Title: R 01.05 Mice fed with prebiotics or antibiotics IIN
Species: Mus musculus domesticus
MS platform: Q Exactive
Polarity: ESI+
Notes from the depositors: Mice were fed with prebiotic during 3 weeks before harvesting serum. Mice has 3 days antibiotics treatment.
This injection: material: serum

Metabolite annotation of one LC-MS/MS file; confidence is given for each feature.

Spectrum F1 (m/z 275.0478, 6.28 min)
strong (>30%): 144.0442 [C9H6NO+]
medium (5-30%): 86.0062 [C3H4NS+] 132.0111 [C4H6NO2S+] 275.0478 [C13H11N2O3S+ precursor]
weak (<5%): 65.0752 121.0731
Assignment: C13H11N2O3S+; most likely C13H10N2O3S as [M+H]+. No structure assigned. Confidence 0.98.
Structure candidates for C13H10N2O3S [M+H]+, most likely first: Indolokine A4, O=C(C1=NC(C(=O)O)CS1)c1c[nH]c2ccccc12: 0.49 | none of these: 0.51

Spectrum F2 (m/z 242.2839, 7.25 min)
strong (>30%): 57.0706 [C4H9+] 71.0862 [C5H11+] 242.2839 [C16H36N+ precursor]
medium (5-30%): 93.0371 130.1593 [C8H20N+]
weak (<5%): 75.0267 94.0367 108.0517 131.0511 169.9708
Assignment: Composition C16H36N+; not identified further. Likely class: Organonitrogen compounds. Confidence 1.00.

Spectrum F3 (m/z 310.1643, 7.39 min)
strong (>30%): 81.0704 [C6H9+] 292.1544 [C16H22NO4+ (loss of H2O)] 310.1646 [C16H24NO5+ precursor]
medium (5-30%): 52.9781 55.0186 [C3H3O+] 67.0550 [C5H7+] 93.0703 [C7H9+] 95.0495 [C6H7O+] 105.0704 [C8H9+] 107.0859 [C8H11+] 133.1008 [C10H13+] 148.0760 [C9H10NO+] 151.1116 [C10H15O+] 181.2341 250.1429
Assignment: Composition C16H24NO5+; not identified further. Confidence 0.99.

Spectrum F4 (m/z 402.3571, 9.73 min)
strong (>30%): 57.0707 [C4H9+] 283.2627 [C18H35O2+] 402.3572 [C23H48NO4+ precursor]
medium (5-30%): 55.0550 [C4H7+] 69.0705 [C5H9+] 71.0863 [C5H11+] 73.0290 [C3H5O2+] 81.0706 [C6H9+] 85.1018 [C6H13+] 95.0860 [C7H11+]
Assignment: Composition C23H48NO4+; not identified further. Confidence 0.99.
Structure candidates for C23H48NO4 [M]+, most likely first: 2-hexadecanoyloxyethyl-bis(2-hydroxyethyl)-methylazanium, CCCCCCCCCCCCCCCC(=O)OCC[N+](C)(CCO)CCO: 0.37 | none of these: 0.63

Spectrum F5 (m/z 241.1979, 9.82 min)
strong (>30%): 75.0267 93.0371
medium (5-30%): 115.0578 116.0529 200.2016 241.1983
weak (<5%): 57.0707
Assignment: No confident match or formula.

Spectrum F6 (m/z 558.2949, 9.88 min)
strong (>30%): 86.0969 [C5H12N+] 104.1071 [C5H14NO+] 558.2948 [C26H50KNO7P+ precursor]
medium (5-30%): 56.0502 [C3H6N+] 58.0658 [C3H8N+] 71.0736 125.0001 184.0730 500.8003 511.7999 535.0701
weak (<5%): 60.0817 [C3H10N+] 79.9359 162.9558 [C2H5KO4P+] 325.7021 378.7401 401.0978
Assignment: Composition C26H50KNO7P+; not identified further. This ion alone may not settle the call. Confidence 0.98.

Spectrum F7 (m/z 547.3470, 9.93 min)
strong (>30%): 60.0815 [C3H10N+] 86.0969 [C5H12N+] 104.1072 [C5H14NO+] 124.9997 [C2H6O4P+] 184.0731 [C5H15NO4P+] 547.3492 [C27H52N2O7P+ precursor]
medium (5-30%): 58.0659 [C3H8N+] 67.0549 [C5H7+] 69.0705 [C5H9+] 71.0736 87.1001 127.0041 185.0764 186.0773 [C8H12NO4+] 187.0809 335.1668 502.3296 [C26H49NO6P+ (loss of CH3NO)]
weak (<5%): 55.0548 [C4H7+]
Assignment: Best formula C27H51N2O7P as [M+H]+; not identified further.

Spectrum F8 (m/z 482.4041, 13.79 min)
strong (>30%): 57.0706 [C4H9+] 71.0862 [C5H11+] 89.0602 465.3777 482.4049 [C25H56NO7+ precursor]
medium (5-30%): 69.0707 [C5H9+] 73.0651 [C4H9O+] 85.1020 [C6H13+] 120.8409 133.0859 163.1200 283.1747 [C12H27O7+]
Assignment: C25H56NO7+; most likely C25H52O7 as [M+NH4]+. No structure assigned. Likely class: Organooxygen compounds. Confidence 0.96.
Structure candidates for C25H52O7 [M+NH4]+, most likely first: CCCCCCCCCCCCCOCCOCCOCCOCCOCCOCCO: 0.30 | CC(C)CCCCCCCCCCOCCOCCOCCOCCOCCOCCO: 0.11 | none of these: 0.59

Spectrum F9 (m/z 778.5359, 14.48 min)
strong (>30%): 57.0708 [C4H9+] 67.0550 [C5H7+] 81.0708 [C6H9+] 86.0972 [C5H12N+] 146.9820 [C2H5NaO4P+] 778.5380 [C42H78NNaO8P+ precursor]
medium (5-30%): 55.0551 [C4H7+] 69.0707 [C5H9+] 71.0737 71.0863 [C5H11+] 79.0548 [C6H7+] 83.0862 [C6H11+] 85.1020 [C6H13+] 91.0583 93.0704 [C7H9+] 95.0861 [C7H11+] 121.1013 [C9H13+] 125.0000
Assignment: Lipid PC 34:3 (C42H78NO8P, [M+Na]+); chains and positions are not fixed. Confidence 0.92.

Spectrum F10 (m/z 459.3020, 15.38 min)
strong (>30%): 57.0708 [C4H9+] 95.0498 235.0521 [C12H12O3P+] 291.1145 [C16H20O3P+] 347.1783 [C20H28O3P+] 403.2405 [C24H36O3P+ (loss of C4H8)] 459.3018 [C28H44O3P+ precursor]
medium (5-30%): 55.9861 91.0549 [C7H7+] 141.0101 200.7651
weak (<5%): 124.0951
Assignment: Composition C28H44O3P+; not identified further. Confidence 0.94.
